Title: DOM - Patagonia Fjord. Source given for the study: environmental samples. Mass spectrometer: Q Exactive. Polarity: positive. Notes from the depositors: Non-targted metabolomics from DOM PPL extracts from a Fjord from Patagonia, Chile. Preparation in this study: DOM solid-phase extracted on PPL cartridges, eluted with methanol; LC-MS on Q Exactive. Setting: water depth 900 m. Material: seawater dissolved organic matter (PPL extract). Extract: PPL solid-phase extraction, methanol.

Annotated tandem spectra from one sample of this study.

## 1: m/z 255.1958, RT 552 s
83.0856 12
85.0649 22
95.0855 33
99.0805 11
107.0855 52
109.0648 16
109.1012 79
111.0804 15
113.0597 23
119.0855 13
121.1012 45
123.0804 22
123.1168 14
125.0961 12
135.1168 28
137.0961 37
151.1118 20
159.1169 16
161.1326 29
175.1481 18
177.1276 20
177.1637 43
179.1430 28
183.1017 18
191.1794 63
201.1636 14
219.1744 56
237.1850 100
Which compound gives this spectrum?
The ion is C15H27O3+. Confidence 1.00.
Annotated peaks: 237.1850 = C15H25O2+ loss of H2O; 219.1744 = C15H23O+ loss of 2 H2O; 201.1636 = C15H21+ loss of 3 H2O; 191.1794 = C14H23+ loss of CH2O2 + H2O; 183.1017 = C10H15O3+ loss of C5H12; 179.1430 = C12H19O+ loss of C3H8O2; 177.1637 = C13H21+ loss of C2H6O3; 177.1276 = C12H17O+ loss of C3H10O2; 175.1481 = C13H19+ loss of C2H8O3; 161.1326 = C12H17+ loss of C3H10O3; 159.1169 = C12H15+ loss of C3H12O3; 151.1118 = C10H15O+; 137.0961 = C9H13O+; 135.1168 = C10H15+; 123.1168 = C9H15+; 119.0855 = C9H11+; 113.0597 = C6H9O2+; 111.0804 = C7H11O+; 109.1012 = C8H13+; 109.0648 = C7H9O+; 107.0855 = C8H11+; 99.0805 = C6H11O+; 95.0855 = C7H11+; 85.0649 = C5H9O+; 83.0856 = C6H11+

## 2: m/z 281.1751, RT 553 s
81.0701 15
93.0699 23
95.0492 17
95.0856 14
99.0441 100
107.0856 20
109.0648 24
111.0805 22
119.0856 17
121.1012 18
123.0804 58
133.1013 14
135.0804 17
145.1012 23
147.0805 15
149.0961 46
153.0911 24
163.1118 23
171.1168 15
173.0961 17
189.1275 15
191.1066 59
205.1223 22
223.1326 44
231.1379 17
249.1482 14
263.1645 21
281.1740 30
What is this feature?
The ion is C16H25O4+. Confidence 1.00.
Annotated peaks: 281.1740 = precursor; 263.1645 = C16H23O3+ loss of H2O; 249.1482 = C15H21O3+ loss of CH4O; 231.1379 = C15H19O2+ loss of CH6O2; 223.1326 = C13H19O3+ loss of C3H6O; 205.1223 = C13H17O2+ loss of C3H8O2; 191.1066 = C12H15O2+ loss of C4H10O2; 189.1275 = C13H17O+ loss of C3H8O3; 171.1168 = C13H15+; 163.1118 = C11H15O+; 153.0911 = C9H13O2+; 147.0805 = C10H11O+; 119.0856 = C9H11+; 111.0805 = C7H11O+; 109.0648 = C7H9O+; 107.0856 = C8H11+; 99.0441 = C5H7O2+; 95.0856 = C7H11+; 95.0492 = C6H7O+; 93.0699 = C7H9+; 81.0701 = C6H9+

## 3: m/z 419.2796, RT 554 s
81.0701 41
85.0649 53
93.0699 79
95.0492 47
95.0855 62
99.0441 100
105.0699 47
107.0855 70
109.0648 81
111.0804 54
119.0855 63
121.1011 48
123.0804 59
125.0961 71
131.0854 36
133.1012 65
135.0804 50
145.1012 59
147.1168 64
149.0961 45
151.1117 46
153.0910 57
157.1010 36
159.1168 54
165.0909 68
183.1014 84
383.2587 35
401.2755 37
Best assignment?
The ion is C25H39O5+. Confidence 1.00.
Annotated peaks: 383.2587 = C25H35O3+ loss of 2 H2O; 183.1014 = C10H15O3+; 165.0909 = C10H13O2+; 159.1168 = C12H15+; 157.1010 = C12H13+; 153.0910 = C9H13O2+; 151.1117 = C10H15O+; 147.1168 = C11H15+; 131.0854 = C10H11+; 119.0855 = C9H11+; 111.0804 = C7H11O+; 109.0648 = C7H9O+; 107.0855 = C8H11+; 105.0699 = C8H9+; 99.0441 = C5H7O2+; 95.0855 = C7H11+; 95.0492 = C6H7O+; 93.0699 = C7H9+; 85.0649 = C5H9O+; 81.0701 = C6H9+
